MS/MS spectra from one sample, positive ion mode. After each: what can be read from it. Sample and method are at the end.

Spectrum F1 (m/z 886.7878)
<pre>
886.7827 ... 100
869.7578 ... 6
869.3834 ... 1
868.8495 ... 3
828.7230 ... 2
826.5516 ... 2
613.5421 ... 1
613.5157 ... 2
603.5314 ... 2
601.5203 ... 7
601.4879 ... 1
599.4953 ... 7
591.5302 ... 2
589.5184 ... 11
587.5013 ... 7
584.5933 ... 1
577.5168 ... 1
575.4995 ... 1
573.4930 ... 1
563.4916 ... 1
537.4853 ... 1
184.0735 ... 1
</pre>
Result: The ion is C56H104NO6+. (p = 1.00). RT = 621 s.
Assigned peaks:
- 184.0735 C9H12O4+•
- 537.4853 C34H65O4+
- 575.4995 C37H67O4+
- 577.5168 C37H69O4+
- 587.5013 C38H67O4+
- 589.5184 C38H69O4+
- 599.4953 C38H65NO4+•
- 601.5203 C39H69O4+
- 603.5314 C39H71O4+
- 613.5157 C40H69O4+
- 613.5421 C37H73O6+
- 828.7230 C53H96O6+•
- 869.7578 C56H101O6+
- 886.7827 precursor

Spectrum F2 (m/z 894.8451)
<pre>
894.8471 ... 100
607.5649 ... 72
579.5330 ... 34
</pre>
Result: C56H112NO6+; most likely C56H108O6 as [M+NH4]+. No structure assigned. Likely class: Glycerolipids. (p = 1.00). RT = 668 s.
Assigned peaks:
- 579.5330 C37H71O4+
- 607.5649 C39H75O4+
- 894.8471 precursor

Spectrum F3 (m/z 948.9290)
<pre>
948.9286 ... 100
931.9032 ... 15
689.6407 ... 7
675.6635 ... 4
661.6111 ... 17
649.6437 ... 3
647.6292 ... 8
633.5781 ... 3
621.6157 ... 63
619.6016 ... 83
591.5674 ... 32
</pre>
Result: Ion formula probably C61H122NO5+. RT = 723 s.
Assigned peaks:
- 591.5674 C39H75O3+
- 619.6016 C41H79O3+
- 621.6157 C41H81O3+
- 647.6292 C43H83O3+
- 675.6635 C45H87O3+
- 931.9032 C61H119O5+
- 948.9286 precursor

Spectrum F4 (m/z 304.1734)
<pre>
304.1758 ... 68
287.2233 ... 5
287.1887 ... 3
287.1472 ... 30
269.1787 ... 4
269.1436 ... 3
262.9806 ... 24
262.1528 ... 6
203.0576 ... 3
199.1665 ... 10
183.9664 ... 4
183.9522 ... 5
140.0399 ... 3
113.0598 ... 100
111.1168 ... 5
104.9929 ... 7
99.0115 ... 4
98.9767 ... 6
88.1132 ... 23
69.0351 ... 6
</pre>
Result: The ion is C14H26NO6+. (p = 0.91). RT = 1149 s.
Assigned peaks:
- 111.1168 C8H15+
- 113.0598 C6H9O2+
- 287.1472 C14H23O6+
- 304.1758 precursor

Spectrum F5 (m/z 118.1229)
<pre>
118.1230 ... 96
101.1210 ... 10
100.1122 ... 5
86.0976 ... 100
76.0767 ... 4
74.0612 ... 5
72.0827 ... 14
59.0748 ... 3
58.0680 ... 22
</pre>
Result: The ion is C6H16NO+. (p = 1.00). RT = 1066 s.
Assigned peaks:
- 74.0612 C3H8NO+
- 76.0767 C3H10NO+
- 86.0976 C5H12N+
- 100.1122 C6H14N+
- 118.1230 precursor
Ranked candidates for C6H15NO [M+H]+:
- 0.11 N,N-diethylethanamine oxide, CC[N+]([O-])(CC)CC
- 0.89 not listed

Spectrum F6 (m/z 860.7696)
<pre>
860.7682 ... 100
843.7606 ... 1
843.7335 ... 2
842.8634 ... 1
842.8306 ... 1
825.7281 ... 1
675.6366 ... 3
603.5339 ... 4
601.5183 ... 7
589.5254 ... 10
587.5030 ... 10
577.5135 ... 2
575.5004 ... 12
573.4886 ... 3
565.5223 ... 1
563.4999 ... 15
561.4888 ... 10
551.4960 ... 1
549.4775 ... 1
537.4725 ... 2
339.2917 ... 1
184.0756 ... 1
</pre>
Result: The ion is C54H102NO6+. (p = 1.00). RT = 618 s.
Assigned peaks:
- 184.0756 C12H10NO+
- 561.4888 C36H65O4+
- 563.4999 C36H67O4+
- 565.5223 C36H69O4+
- 573.4886 C37H65O4+
- 575.5004 C37H67O4+
- 587.5030 C38H67O4+
- 601.5183 C39H69O4+
- 603.5339 C39H71O4+
- 825.7281 C54H97O5+
- 860.7682 precursor

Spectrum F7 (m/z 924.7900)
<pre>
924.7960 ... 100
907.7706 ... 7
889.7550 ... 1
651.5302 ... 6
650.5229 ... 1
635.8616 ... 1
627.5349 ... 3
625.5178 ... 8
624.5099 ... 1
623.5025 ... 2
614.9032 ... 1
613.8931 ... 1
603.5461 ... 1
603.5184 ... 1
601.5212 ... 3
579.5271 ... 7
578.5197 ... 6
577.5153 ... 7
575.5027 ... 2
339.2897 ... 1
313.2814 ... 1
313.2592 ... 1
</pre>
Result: C59H106NO6+; most likely C59H102O6 as [M+NH4]+. No structure assigned. (p = 0.94). RT = 619 s.
Assigned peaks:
- 339.2897 C21H39O3+
- 575.5027 C37H67O4+
- 577.5153 C37H69O4+
- 601.5212 C39H69O4+
- 603.5184 C38H69NO4+•
- 603.5461 C43H71O+
- 623.5025 C41H67O4+
- 624.5099 C41H68O4+•
- 625.5178 C41H69O4+
- 627.5349 C41H71O4+
- 650.5229 C43H70O4+•
- 651.5302 C43H71O4+
- 907.7706 C59H103O6+
- 924.7960 precursor

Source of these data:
Run type: pooled QC
Study: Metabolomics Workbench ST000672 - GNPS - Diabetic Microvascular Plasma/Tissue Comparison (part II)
